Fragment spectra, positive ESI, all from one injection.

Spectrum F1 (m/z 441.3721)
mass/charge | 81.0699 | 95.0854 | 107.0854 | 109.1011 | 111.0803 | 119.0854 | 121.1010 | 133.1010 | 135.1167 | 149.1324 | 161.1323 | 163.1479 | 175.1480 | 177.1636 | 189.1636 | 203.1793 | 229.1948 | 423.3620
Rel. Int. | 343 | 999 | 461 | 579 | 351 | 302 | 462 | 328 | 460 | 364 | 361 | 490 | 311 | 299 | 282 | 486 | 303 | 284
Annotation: Ion formula C30H49O2+; adduct and structure open. Likely class: Prenol lipids. Confidence 1.00. Retention 7.1 min.
Peak formulas, by exact mass: 81.0699: C6H9+; 95.0854: C7H11+; 107.0854: C8H11+; 109.1011: C8H13+; 111.0803: C7H11O+; 119.0854: C9H11+; 121.1010: C9H13+; 133.1010: C10H13+; 135.1167: C10H15+; 149.1324: C11H17+; 161.1323: C12H17+; 163.1479: C12H19+; 175.1480: C13H19+; 177.1636: C13H21+; 189.1636: C14H21+; 203.1793: C15H23+; 229.1948: C17H25+; 423.3620: C30H47O+

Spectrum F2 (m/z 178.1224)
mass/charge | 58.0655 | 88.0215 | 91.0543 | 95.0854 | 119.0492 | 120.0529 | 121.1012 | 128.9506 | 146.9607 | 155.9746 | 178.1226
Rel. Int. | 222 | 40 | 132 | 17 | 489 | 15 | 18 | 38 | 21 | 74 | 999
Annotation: Ion formula C11H16NO+; adduct and structure open. Confidence 1.00. Retention 6.2 min.
Peak formulas, by exact mass: 58.0655: C3H8N+; 91.0543: C7H7+; 119.0492: C8H7O+; 178.1226: C11H16NO+ (precursor)
Structure candidates for C11H16NO [M]+, most likely first: (3-formylphenyl)methyl-trimethylazanium, C[N+](C)(C)Cc1cccc(C=O)c1, p=0.34; (2-formylphenyl)methyl-trimethylazanium, C[N+](C)(C)Cc1ccccc1C=O, p=0.27; trimethyl(phenacyl)azanium, C[N+](C)(C)CC(=O)c1ccccc1, p=0.16; (4-formylphenyl)methyl-trimethylazanium, C[N+](C)(C)Cc1ccc(C=O)cc1, p=0.04; something else, p=0.19

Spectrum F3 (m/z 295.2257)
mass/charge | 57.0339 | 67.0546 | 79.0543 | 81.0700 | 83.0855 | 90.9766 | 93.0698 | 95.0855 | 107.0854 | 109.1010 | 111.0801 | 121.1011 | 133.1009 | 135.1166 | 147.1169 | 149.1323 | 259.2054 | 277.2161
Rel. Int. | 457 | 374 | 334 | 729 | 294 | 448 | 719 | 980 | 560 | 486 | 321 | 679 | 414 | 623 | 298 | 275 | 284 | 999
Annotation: Ion formula C18H31O3+; adduct and structure open. Confidence 1.00. Retention 6.4 min.
Peak formulas, by exact mass: 57.0339: C3H5O+; 67.0546: C5H7+; 79.0543: C6H7+; 81.0700: C6H9+; 83.0855: C6H11+; 93.0698: C7H9+; 95.0855: C7H11+; 107.0854: C8H11+; 109.1010: C8H13+; 111.0801: C7H11O+; 121.1011: C9H13+; 133.1009: C10H13+; 135.1166: C10H15+; 147.1169: C11H15+; 149.1323: C11H17+; 259.2054: C18H27O+; 277.2161: C18H29O2+

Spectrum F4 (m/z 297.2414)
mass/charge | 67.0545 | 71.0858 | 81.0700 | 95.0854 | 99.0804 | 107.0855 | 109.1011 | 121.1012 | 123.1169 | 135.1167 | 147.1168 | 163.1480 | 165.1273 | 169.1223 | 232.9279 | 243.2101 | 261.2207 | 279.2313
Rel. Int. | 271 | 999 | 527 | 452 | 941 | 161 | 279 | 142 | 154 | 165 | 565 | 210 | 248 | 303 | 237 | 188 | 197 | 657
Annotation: C18H33O3+; most likely C18H32O3 as [M+H]+. No structure assigned. Likely class: Fatty Acyls. Confidence 0.80. Retention 6.7 min.
Peak formulas, by exact mass: 67.0545: C5H7+; 71.0858: C5H11+; 81.0700: C6H9+; 95.0854: C7H11+; 99.0804: C6H11O+; 107.0855: C8H11+; 109.1011: C8H13+; 121.1012: C9H13+; 123.1169: C9H15+; 135.1167: C10H15+; 147.1168: C11H15+; 163.1480: C12H19+; 165.1273: C11H17O+; 169.1223: C10H17O2+; 243.2101: C18H27+; 261.2207: C18H29O+; 279.2313: C18H31O2+

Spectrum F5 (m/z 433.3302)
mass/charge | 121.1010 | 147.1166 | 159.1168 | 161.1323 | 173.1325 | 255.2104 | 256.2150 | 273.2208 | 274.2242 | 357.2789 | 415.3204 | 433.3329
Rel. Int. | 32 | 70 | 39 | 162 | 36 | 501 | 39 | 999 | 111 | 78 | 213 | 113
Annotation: Ion formula C27H45O4+; adduct and structure open. Confidence 1.00. Retention 7.0 min.
Peak formulas, by exact mass: 147.1166: C11H15+; 161.1323: C12H17+; 255.2104: C19H27+; 273.2208: C19H29O+; 357.2789: C24H37O2+; 415.3204: C27H43O3+; 433.3329: C27H45O4+ (precursor)

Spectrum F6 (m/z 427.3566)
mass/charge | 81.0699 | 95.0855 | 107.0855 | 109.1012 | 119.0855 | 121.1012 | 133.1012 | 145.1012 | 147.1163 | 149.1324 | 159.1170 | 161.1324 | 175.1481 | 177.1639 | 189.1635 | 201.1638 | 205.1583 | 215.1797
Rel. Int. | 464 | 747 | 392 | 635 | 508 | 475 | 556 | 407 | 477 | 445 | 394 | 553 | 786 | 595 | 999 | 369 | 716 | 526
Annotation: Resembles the [M+H]+ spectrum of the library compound (CC(=CCCC(C)C1CCC2(C)C3=CCC4C(C)(C)C(=O)CCC4(C)C3CCC12C)C(=O)O, m/z 455.3520); the precursor differs by -CO. Formula C29H46O2, [M+H]+. Treat the relationship as a lead only. Retention 6.7 min.
Peak formulas, by exact mass: 81.0699: C6H9+; 95.0855: C7H11+; 107.0855: C8H11+; 109.1012: C8H13+; 119.0855: C9H11+; 121.1012: C9H13+; 133.1012: C10H13+; 145.1012: C11H13+; 147.1163: C11H15+; 149.1324: C11H17+; 159.1170: C12H15+; 161.1324: C12H17+; 175.1481: C13H19+; 177.1639: C13H21+; 189.1635: C14H21+; 201.1638: C15H21+; 205.1583: C14H21O+; 215.1797: C16H23+

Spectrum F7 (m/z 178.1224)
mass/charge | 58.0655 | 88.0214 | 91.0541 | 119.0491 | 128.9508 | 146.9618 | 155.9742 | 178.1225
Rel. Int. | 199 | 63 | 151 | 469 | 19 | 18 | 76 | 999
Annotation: Ion formula C11H16NO+; adduct and structure open. Likely class: Benzene and substituted derivatives. Confidence 1.00. Retention 6.6 min.
Peak formulas, by exact mass: 58.0655: C3H8N+; 91.0541: C7H7+; 119.0491: C8H7O+; 178.1225: C11H16NO+ (precursor)
Structure candidates for C11H16NO [M]+, most likely first: (3-formylphenyl)methyl-trimethylazanium, C[N+](C)(C)Cc1cccc(C=O)c1, p=0.34; (2-formylphenyl)methyl-trimethylazanium, C[N+](C)(C)Cc1ccccc1C=O, p=0.27; trimethyl(phenacyl)azanium, C[N+](C)(C)CC(=O)c1ccccc1, p=0.16; (4-formylphenyl)methyl-trimethylazanium, C[N+](C)(C)Cc1ccc(C=O)cc1, p=0.04; something else, p=0.19

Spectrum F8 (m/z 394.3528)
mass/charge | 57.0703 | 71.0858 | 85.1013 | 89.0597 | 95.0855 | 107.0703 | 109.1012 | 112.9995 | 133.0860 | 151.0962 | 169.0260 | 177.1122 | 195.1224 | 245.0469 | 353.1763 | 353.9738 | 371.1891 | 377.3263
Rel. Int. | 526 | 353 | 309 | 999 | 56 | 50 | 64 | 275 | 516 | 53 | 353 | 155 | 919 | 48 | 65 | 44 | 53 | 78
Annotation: C21H48NO5+; most likely C21H44O5 as [M+NH4]+. No structure assigned. Likely class: Organooxygen compounds. Confidence 0.96. Retention 7.1 min.
Peak formulas, by exact mass: 57.0703: C4H9+; 71.0858: C5H11+; 85.1013: C6H13+; 95.0855: C7H11+; 107.0703: C4H11O3+; 109.1012: C8H13+; 151.0962: C6H15O4+; 195.1224: C8H19O5+; 377.3263: C21H45O5+
Structure candidates for C21H44O5 [M+NH4]+, most likely first: 2-[2-[2-(2-tridecoxyethoxy)ethoxy]ethoxy]ethanol, CCCCCCCCCCCCCOCCOCCOCCOCCO, p=0.30; 2-[2-[2-[2-(11-methyldodecoxy)ethoxy]ethoxy]ethoxy]ethanol, CC(C)CCCCCCCCCCOCCOCCOCCOCCO, p=0.05; something else, p=0.65

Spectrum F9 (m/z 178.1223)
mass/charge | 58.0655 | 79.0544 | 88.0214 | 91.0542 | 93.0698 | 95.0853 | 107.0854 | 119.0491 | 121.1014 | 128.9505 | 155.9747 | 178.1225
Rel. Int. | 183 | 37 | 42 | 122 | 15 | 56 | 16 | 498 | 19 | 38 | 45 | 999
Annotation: Ion formula C11H16NO+; adduct and structure open. Confidence 1.00. Retention 6.4 min.
Peak formulas, by exact mass: 58.0655: C3H8N+; 79.0544: C6H7+; 91.0542: C7H7+; 95.0853: C7H11+; 119.0491: C8H7O+; 178.1225: C11H16NO+ (precursor)
Structure candidates for C11H16NO [M]+, most likely first: (3-formylphenyl)methyl-trimethylazanium, C[N+](C)(C)Cc1cccc(C=O)c1, p=0.34; (2-formylphenyl)methyl-trimethylazanium, C[N+](C)(C)Cc1ccccc1C=O, p=0.27; trimethyl(phenacyl)azanium, C[N+](C)(C)CC(=O)c1ccccc1, p=0.16; (4-formylphenyl)methyl-trimethylazanium, C[N+](C)(C)Cc1ccc(C=O)cc1, p=0.04; something else, p=0.19

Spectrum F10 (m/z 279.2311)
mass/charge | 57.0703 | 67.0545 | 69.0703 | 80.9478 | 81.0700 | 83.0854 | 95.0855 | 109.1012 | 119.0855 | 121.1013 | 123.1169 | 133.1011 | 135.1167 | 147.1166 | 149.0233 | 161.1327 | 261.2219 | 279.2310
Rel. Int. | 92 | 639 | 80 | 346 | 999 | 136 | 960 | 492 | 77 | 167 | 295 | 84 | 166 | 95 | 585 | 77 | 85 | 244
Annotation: Ion formula C18H31O2+; adduct and structure open. Likely class: Fatty Acyls. Confidence 1.00. Retention 6.1 min.
Peak formulas, by exact mass: 57.0703: C4H9+; 67.0545: C5H7+; 69.0703: C5H9+; 81.0700: C6H9+; 83.0854: C6H11+; 95.0855: C7H11+; 109.1012: C8H13+; 119.0855: C9H11+; 121.1013: C9H13+; 123.1169: C9H15+; 133.1011: C10H13+; 135.1167: C10H15+; 147.1166: C11H15+; 161.1327: C12H17+; 261.2219: C18H29O+; 279.2310: C18H31O2+ (precursor)

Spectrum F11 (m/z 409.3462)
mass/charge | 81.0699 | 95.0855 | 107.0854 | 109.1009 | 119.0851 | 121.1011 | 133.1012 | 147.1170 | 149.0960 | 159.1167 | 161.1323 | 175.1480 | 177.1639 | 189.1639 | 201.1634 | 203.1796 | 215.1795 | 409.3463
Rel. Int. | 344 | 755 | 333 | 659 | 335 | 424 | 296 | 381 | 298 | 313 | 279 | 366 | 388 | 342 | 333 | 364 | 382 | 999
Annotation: Ion formula C29H45O+; adduct and structure open. Confidence 1.00. Retention 6.5 min.
Peak formulas, by exact mass: 81.0699: C6H9+; 95.0855: C7H11+; 107.0854: C8H11+; 109.1009: C8H13+; 119.0851: C9H11+; 121.1011: C9H13+; 133.1012: C10H13+; 147.1170: C11H15+; 149.0960: C10H13O+; 159.1167: C12H15+; 161.1323: C12H17+; 175.1480: C13H19+; 177.1639: C13H21+; 189.1639: C14H21+; 201.1634: C15H21+; 203.1796: C15H23+; 215.1795: C16H23+; 409.3463: C29H45O+ (precursor)

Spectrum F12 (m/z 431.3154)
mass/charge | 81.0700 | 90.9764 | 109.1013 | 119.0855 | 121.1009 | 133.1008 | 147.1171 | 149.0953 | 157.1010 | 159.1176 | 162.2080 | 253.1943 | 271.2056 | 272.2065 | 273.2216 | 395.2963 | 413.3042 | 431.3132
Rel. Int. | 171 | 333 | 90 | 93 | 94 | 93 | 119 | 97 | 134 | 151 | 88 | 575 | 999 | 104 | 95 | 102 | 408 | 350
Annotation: Ion formula C27H43O4+; adduct and structure open. Likely class: Steroids and steroid derivatives. Confidence 1.00. Retention 6.2 min.
Peak formulas, by exact mass: 81.0700: C6H9+; 109.1013: C8H13+; 119.0855: C9H11+; 121.1009: C9H13+; 133.1008: C10H13+; 147.1171: C11H15+; 149.0953: C10H13O+; 157.1010: C12H13+; 159.1176: C12H15+; 253.1943: C19H25+; 271.2056: C19H27O+; 273.2216: C19H29O+; 395.2963: C27H39O2+; 413.3042: C27H41O3+; 431.3132: C27H43O4+ (precursor)

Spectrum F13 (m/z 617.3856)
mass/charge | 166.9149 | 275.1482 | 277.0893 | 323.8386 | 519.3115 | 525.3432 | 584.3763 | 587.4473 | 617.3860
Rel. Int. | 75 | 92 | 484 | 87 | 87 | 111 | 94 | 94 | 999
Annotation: Unknown. Retention 6.3 min.

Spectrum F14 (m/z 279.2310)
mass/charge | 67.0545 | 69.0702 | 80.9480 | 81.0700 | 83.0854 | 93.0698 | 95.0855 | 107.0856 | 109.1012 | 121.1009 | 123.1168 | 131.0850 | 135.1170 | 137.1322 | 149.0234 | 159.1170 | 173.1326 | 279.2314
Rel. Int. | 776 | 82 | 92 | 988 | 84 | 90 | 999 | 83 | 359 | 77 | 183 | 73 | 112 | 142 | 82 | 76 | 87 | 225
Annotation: Ion formula C18H31O2+; adduct and structure open. Likely class: Fatty Acyls. Confidence 1.00. Retention 6.3 min.
Peak formulas, by exact mass: 67.0545: C5H7+; 69.0702: C5H9+; 81.0700: C6H9+; 83.0854: C6H11+; 93.0698: C7H9+; 95.0855: C7H11+; 107.0856: C8H11+; 109.1012: C8H13+; 121.1009: C9H13+; 123.1168: C9H15+; 131.0850: C10H11+; 135.1170: C10H15+; 137.1322: C10H17+; 279.2314: C18H31O2+ (precursor)

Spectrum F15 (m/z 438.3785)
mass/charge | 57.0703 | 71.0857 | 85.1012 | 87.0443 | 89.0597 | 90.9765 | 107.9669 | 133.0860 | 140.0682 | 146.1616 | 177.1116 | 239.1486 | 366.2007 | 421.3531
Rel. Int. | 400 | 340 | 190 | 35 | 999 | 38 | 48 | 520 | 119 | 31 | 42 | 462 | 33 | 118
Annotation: C23H52NO6+; most likely C23H48O6 as [M+NH4]+. No structure assigned. Likely class: Organooxygen compounds. Confidence 0.97. Retention 7.1 min.
Peak formulas, by exact mass: 57.0703: C4H9+; 71.0857: C5H11+; 85.1012: C6H13+; 239.1486: C10H23O6+; 421.3531: C23H49O6+
Structure candidates for C23H48O6 [M+NH4]+, most likely first: 2-[2-[2-[2-(2-tridecoxyethoxy)ethoxy]ethoxy]ethoxy]ethanol, CCCCCCCCCCCCCOCCOCCOCCOCCOCCO, p=0.30; something else, p=0.70

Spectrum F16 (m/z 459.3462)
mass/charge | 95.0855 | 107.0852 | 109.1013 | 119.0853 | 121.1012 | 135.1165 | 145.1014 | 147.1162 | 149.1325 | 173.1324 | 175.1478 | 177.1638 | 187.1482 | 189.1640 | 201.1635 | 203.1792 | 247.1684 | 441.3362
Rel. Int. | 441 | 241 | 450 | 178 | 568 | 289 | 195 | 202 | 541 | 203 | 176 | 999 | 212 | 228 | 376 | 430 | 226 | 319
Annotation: C29H47O4+; most likely C29H46O4 as [M+H]+. No structure assigned. Likely class: Prenol lipids. Confidence 0.95. Retention 6.6 min.
Peak formulas, by exact mass: 95.0855: C7H11+; 107.0852: C8H11+; 109.1013: C8H13+; 119.0853: C9H11+; 121.1012: C9H13+; 135.1165: C10H15+; 145.1014: C11H13+; 147.1162: C11H15+; 149.1325: C11H17+; 173.1324: C13H17+; 175.1478: C13H19+; 177.1638: C13H21+; 187.1482: C14H19+; 189.1640: C14H21+; 201.1635: C15H21+; 203.1792: C15H23+; 247.1684: C16H23O2+; 441.3362: C29H45O3+

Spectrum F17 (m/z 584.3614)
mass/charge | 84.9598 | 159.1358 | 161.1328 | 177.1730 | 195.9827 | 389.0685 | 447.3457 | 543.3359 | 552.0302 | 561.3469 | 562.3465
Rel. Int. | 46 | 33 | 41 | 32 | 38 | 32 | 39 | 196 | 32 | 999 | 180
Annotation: Unassigned. Retention 7.1 min.

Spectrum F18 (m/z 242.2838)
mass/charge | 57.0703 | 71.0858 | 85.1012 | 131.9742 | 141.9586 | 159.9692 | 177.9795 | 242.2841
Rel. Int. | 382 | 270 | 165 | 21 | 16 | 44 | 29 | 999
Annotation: Ion formula C16H36N+; adduct and structure open. Likely class: Organonitrogen compounds. Confidence 1.00. Retention 6.5 min.
Peak formulas, by exact mass: 57.0703: C4H9+; 71.0858: C5H11+; 85.1012: C6H13+; 242.2841: C16H36N+ (precursor)

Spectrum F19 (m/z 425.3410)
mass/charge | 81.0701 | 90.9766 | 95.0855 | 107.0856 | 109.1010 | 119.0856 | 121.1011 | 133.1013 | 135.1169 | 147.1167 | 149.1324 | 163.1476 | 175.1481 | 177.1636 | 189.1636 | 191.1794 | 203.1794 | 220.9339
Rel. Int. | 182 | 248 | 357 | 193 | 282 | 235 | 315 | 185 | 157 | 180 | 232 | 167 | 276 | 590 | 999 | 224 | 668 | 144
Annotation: Ion formula C29H45O2+; adduct and structure open. Likely class: Prenol lipids. Confidence 1.00. Retention 7.2 min.
Peak formulas, by exact mass: 81.0701: C6H9+; 95.0855: C7H11+; 107.0856: C8H11+; 109.1010: C8H13+; 119.0856: C9H11+; 121.1011: C9H13+; 133.1013: C10H13+; 135.1169: C10H15+; 147.1167: C11H15+; 149.1324: C11H17+; 163.1476: C12H19+; 175.1481: C13H19+; 177.1636: C13H21+; 189.1636: C14H21+; 191.1794: C14H23+; 203.1794: C15H23+

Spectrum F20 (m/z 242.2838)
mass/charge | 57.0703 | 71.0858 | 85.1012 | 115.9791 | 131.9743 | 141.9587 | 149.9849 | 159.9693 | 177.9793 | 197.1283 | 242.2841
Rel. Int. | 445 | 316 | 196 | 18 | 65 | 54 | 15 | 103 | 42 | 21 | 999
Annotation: Ion formula C16H36N+; adduct and structure open. Likely class: Organonitrogen compounds. Confidence 1.00. Retention 6.7 min.
Peak formulas, by exact mass: 57.0703: C4H9+; 71.0858: C5H11+; 85.1012: C6H13+; 242.2841: C16H36N+ (precursor)

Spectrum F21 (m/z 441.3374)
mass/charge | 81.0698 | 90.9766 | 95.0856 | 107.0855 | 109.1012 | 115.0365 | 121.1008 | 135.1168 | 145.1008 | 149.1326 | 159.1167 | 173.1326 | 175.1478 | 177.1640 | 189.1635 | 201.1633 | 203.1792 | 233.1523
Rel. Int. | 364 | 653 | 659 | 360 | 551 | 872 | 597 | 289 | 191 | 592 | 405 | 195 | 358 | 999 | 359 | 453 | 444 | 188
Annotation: Ion formula C29H45O3+; adduct and structure open. Confidence 1.00. Retention 6.6 min.
Peak formulas, by exact mass: 81.0698: C6H9+; 95.0856: C7H11+; 107.0855: C8H11+; 109.1012: C8H13+; 121.1008: C9H13+; 135.1168: C10H15+; 145.1008: C11H13+; 149.1326: C11H17+; 159.1167: C12H15+; 173.1326: C13H17+; 175.1478: C13H19+; 177.1640: C13H21+; 189.1635: C14H21+; 201.1633: C15H21+; 203.1792: C15H23+

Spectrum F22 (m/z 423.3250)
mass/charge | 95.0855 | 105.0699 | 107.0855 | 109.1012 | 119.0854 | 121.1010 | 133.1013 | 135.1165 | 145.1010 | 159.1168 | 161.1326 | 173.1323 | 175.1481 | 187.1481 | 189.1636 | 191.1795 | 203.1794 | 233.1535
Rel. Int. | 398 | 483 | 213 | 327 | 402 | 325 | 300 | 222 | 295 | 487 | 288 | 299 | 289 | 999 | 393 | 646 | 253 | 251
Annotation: Ion formula C29H43O2+; adduct and structure open. Confidence 1.00. Retention 7.0 min.
Peak formulas, by exact mass: 95.0855: C7H11+; 105.0699: C8H9+; 107.0855: C8H11+; 109.1012: C8H13+; 119.0854: C9H11+; 121.1010: C9H13+; 133.1013: C10H13+; 135.1165: C10H15+; 145.1010: C11H13+; 159.1168: C12H15+; 161.1326: C12H17+; 173.1323: C13H17+; 175.1481: C13H19+; 187.1481: C14H19+; 189.1636: C14H21+; 191.1795: C14H23+; 203.1794: C15H23+; 233.1535: C15H21O2+

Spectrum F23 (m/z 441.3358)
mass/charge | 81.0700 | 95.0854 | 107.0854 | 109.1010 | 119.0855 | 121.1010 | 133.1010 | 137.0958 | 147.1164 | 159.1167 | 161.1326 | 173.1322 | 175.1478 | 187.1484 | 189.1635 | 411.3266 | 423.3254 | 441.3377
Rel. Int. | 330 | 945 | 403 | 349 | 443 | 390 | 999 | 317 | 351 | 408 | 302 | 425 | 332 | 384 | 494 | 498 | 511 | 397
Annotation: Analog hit: Asiatic Acid | CC1CCC2(C(=O)O)CCC3(C)C(=CCC4C5(C)CC(O)C(O)C(C)(CO)C5CCC43C)C2C1C | [M+H-H2O]+ | delta -30.0106 | -CH2O. That gives C29H45O3+. The formula is firmer than the structure. Retention 6.2 min.
Peak formulas, by exact mass: 81.0700: C6H9+; 95.0854: C7H11+; 107.0854: C8H11+; 109.1010: C8H13+; 119.0855: C9H11+; 121.1010: C9H13+; 133.1010: C10H13+; 147.1164: C11H15+; 159.1167: C12H15+; 161.1326: C12H17+; 173.1322: C13H17+; 175.1478: C13H19+; 187.1484: C14H19+; 189.1635: C14H21+; 423.3254: C29H43O2+; 441.3377: C29H45O3+ (precursor)

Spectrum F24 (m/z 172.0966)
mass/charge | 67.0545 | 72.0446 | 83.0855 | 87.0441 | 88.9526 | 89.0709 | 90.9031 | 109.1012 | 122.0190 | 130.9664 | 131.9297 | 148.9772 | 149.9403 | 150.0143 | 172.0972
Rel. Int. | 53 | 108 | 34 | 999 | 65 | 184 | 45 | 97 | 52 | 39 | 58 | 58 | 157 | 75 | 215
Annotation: Ion formula C8H14NO3+; adduct and structure open. Confidence 0.91. Retention 7.1 min.
Peak formulas, by exact mass: 67.0545: C5H7+; 72.0446: C3H6NO+; 87.0441: C4H7O2+; 172.0972: C8H14NO3+ (precursor)

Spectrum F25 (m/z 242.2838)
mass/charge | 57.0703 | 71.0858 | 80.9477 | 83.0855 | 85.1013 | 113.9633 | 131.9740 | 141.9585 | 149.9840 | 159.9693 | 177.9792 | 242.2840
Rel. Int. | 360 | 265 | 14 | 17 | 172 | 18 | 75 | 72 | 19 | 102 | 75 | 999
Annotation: Ion formula C16H36N+; adduct and structure open. Likely class: Organonitrogen compounds. Confidence 1.00. Retention 6.9 min.
Peak formulas, by exact mass: 57.0703: C4H9+; 71.0858: C5H11+; 83.0855: C6H11+; 85.1013: C6H13+; 242.2840: C16H36N+ (precursor)

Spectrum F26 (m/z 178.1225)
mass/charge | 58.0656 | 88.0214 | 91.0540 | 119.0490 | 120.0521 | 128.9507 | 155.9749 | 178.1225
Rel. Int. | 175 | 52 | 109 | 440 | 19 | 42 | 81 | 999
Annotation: Ion formula C11H16NO+; adduct and structure open. Confidence 1.00. Retention 7.0 min.
Peak formulas, by exact mass: 58.0656: C3H8N+; 91.0540: C7H7+; 119.0490: C8H7O+; 178.1225: C11H16NO+ (precursor)
Structure candidates for C11H16NO [M]+, most likely first: (3-formylphenyl)methyl-trimethylazanium, C[N+](C)(C)Cc1cccc(C=O)c1, p=0.34; (2-formylphenyl)methyl-trimethylazanium, C[N+](C)(C)Cc1ccccc1C=O, p=0.27; trimethyl(phenacyl)azanium, C[N+](C)(C)CC(=O)c1ccccc1, p=0.16; (4-formylphenyl)methyl-trimethylazanium, C[N+](C)(C)Cc1ccc(C=O)cc1, p=0.04; something else, p=0.19

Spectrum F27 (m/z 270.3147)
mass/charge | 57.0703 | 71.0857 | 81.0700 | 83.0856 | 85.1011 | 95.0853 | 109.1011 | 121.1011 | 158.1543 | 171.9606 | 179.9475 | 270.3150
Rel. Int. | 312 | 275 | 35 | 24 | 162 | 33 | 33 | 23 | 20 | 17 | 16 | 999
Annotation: Ion formula C18H40N+; adduct and structure open. Likely class: Organonitrogen compounds. Confidence 1.00. Retention 7.0 min.
Peak formulas, by exact mass: 57.0703: C4H9+; 71.0857: C5H11+; 83.0856: C6H11+; 85.1011: C6H13+; 270.3150: C18H40N+ (precursor)

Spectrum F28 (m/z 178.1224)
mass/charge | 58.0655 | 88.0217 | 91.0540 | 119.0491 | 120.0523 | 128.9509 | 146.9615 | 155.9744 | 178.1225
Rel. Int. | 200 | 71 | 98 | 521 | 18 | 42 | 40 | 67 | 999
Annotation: Ion formula C11H16NO+; adduct and structure open. Confidence 1.00. Retention 6.8 min.
Peak formulas, by exact mass: 58.0655: C3H8N+; 91.0540: C7H7+; 119.0491: C8H7O+; 178.1225: C11H16NO+ (precursor)
Structure candidates for C11H16NO [M]+, most likely first: (3-formylphenyl)methyl-trimethylazanium, C[N+](C)(C)Cc1cccc(C=O)c1, p=0.34; (2-formylphenyl)methyl-trimethylazanium, C[N+](C)(C)Cc1ccccc1C=O, p=0.27; trimethyl(phenacyl)azanium, C[N+](C)(C)CC(=O)c1ccccc1, p=0.16; (4-formylphenyl)methyl-trimethylazanium, C[N+](C)(C)Cc1ccc(C=O)cc1, p=0.04; something else, p=0.19

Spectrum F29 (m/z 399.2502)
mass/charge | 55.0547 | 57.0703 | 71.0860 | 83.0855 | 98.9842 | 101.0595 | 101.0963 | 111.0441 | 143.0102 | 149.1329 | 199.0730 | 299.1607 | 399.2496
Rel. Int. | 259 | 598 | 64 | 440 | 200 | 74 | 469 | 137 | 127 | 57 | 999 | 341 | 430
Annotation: [M+H]+ of C18H39O7P: Tri(butoxyethyl)phosphate, CCCCOCCOP(=O)(OCCOCCCC)OCCOCCCC. Likely class: Organic phosphoric acids and derivatives. Confidence 0.96. Retention 6.7 min.
Peak formulas, by exact mass: 55.0547: C4H7+; 57.0703: C4H9+ from *CCCC; 71.0860: C5H11+; 83.0855: C6H11+; 98.9842: H4O4P+; 101.0595: C5H9O2+; 101.0963: C6H13O+ from *CCOCCCC; 111.0441: C6H7O2+; 143.0102: C2H8O5P+; 149.1329: C11H17+; 199.0730: C6H16O5P+; 299.1607: C12H28O6P+ from *OP(=O)(OCCOCCCC)OCCOCCCC; 399.2496: C18H40O7P+ (precursor)
Structure candidates for C18H39O7P [M+H]+, most likely first: Tri(butoxyethyl)phosphate, CCCCOCCOP(=O)(OCCOCCCC)OCCOCCCC, p=0.96; something else, p=0.04

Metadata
Organism: Mus musculus
Acquired on: Q Exactive
Preparation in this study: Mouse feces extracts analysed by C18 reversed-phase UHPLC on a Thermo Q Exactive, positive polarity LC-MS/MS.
Genotype: wild type
Material: feces
Medium: normal chow diet
Data set: SEED - Fpr1
